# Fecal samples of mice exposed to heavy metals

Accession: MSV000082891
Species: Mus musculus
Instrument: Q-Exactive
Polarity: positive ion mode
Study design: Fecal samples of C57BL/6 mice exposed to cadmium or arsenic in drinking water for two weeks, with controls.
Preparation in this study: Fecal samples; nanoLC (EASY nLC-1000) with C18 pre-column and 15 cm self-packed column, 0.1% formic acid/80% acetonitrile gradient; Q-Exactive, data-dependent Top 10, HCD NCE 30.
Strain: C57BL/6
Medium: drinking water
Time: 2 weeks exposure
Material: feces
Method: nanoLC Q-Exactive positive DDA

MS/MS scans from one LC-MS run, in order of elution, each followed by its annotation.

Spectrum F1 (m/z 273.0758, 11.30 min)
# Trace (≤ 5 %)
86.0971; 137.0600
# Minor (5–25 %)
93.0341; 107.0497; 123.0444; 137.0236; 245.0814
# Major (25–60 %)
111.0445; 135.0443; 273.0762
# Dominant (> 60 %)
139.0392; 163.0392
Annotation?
Fragments: 163.0392 C9H7O3+, 139.0392 C7H7O3+, 135.0443 C8H7O2+, 111.0445 C6H7O2+. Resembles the [M+H]+ spectrum of Dihydrodaidzein (O=C1c2ccc(O)cc2OCC1c1ccc(O)cc1, m/z 257.0808); the precursor differs by +O. (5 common, 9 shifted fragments) That gives C15H12O5 ([M+H]+). Probably an extra oxygen (hydroxylated or oxidized form); the site is not known. The scaffold is a hypothesis.

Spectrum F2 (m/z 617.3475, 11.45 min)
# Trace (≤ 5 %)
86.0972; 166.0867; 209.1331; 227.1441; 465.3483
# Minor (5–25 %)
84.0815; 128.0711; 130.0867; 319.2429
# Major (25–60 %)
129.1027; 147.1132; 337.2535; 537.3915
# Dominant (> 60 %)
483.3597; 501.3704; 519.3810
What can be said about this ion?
Fragments: 519.3810 C30H51N2O5+, 129.1027 C6H13N2O+. C30H53N2O9S+; most likely C30H52N2O9S as [M+H]+. No structure assigned. Likely class: Steroids and steroid derivatives. Confidence 0.96.
Chance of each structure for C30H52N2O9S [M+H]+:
- 0.11 CC(CCC(=O)NC(CCCCN)C(=O)O)C1CCC2C3C(O)CC4CC(OS(=O)(=O)O)CCC4(C)C3CC(O)C12C (in silico)
- 0.89 other

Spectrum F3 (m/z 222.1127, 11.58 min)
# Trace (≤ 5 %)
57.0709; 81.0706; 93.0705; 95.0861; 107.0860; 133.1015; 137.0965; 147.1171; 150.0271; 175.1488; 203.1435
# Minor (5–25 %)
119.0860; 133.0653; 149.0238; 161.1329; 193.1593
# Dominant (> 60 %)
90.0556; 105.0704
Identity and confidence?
Fragments: 105.0704 C8H9+, 90.0556 C3H8NO2+. C12H16NO3+; most likely C12H15NO3 as [M+H]+. No structure assigned. Likely class: Carboxylic acids and derivatives. Confidence 0.99.

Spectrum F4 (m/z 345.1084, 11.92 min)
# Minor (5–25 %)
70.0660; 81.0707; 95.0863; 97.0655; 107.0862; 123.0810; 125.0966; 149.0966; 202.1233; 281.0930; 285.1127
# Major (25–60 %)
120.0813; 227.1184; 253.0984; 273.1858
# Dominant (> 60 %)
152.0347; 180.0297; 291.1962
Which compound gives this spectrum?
Assigned ions: 253.0984 C15H13N2O2+, 227.1184 C14H15N2O+, 180.0297 C8H6NO4+, 152.0347 C7H6NO3+, 123.0810 C8H11O+, 120.0813 C8H10N+. C17H17N2O6+; most likely C17H16N2O6 as [M+H]+. No structure assigned. Likely class: Carboxylic acids and derivatives. Confidence 0.94.

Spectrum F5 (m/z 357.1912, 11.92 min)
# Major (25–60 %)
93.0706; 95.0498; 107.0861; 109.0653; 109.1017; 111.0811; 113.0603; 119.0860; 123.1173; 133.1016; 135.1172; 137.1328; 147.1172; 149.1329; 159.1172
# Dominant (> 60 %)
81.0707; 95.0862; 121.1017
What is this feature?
Fragments: 121.1017 C9H13+, 95.0862 C7H11+, 81.0707 C6H9+. Ion C18H29O7+; neutral C18H28O7, RDBE 5; structure open.

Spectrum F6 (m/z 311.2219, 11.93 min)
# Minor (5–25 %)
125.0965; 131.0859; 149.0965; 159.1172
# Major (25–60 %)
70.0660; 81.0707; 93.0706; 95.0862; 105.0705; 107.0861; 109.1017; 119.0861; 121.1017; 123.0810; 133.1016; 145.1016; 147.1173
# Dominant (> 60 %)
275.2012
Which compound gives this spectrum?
Fragments: 275.2012 C18H27O2+, 133.1016 C10H13+, 95.0862 C7H11+. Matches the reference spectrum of FA 18:2;O3: C18H32O5, ion [M+H-H2O]+. (fatty acid)

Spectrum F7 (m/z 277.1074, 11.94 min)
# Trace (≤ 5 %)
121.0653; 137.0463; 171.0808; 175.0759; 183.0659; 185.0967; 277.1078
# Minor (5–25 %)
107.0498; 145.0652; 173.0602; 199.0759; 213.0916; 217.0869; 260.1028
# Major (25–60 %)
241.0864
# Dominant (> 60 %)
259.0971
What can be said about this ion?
Peaks explained: 259.0971 C15H15O4+, 241.0864 C15H13O3+. C15H17O5+; most likely C15H16O5 as [M+H]+. No structure assigned. Confidence 0.93.

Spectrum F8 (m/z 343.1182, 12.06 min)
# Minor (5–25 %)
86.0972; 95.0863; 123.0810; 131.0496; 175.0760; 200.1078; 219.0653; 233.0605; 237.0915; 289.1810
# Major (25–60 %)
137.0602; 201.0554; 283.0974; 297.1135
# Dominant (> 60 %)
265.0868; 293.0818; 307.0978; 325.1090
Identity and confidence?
Fragments: 307.0978 C19H15O4+, 293.0818 C18H13O4+, 265.0868 C17H13O3+. Formula only (level 4): ion C19H19O6+; adduct uncertain.
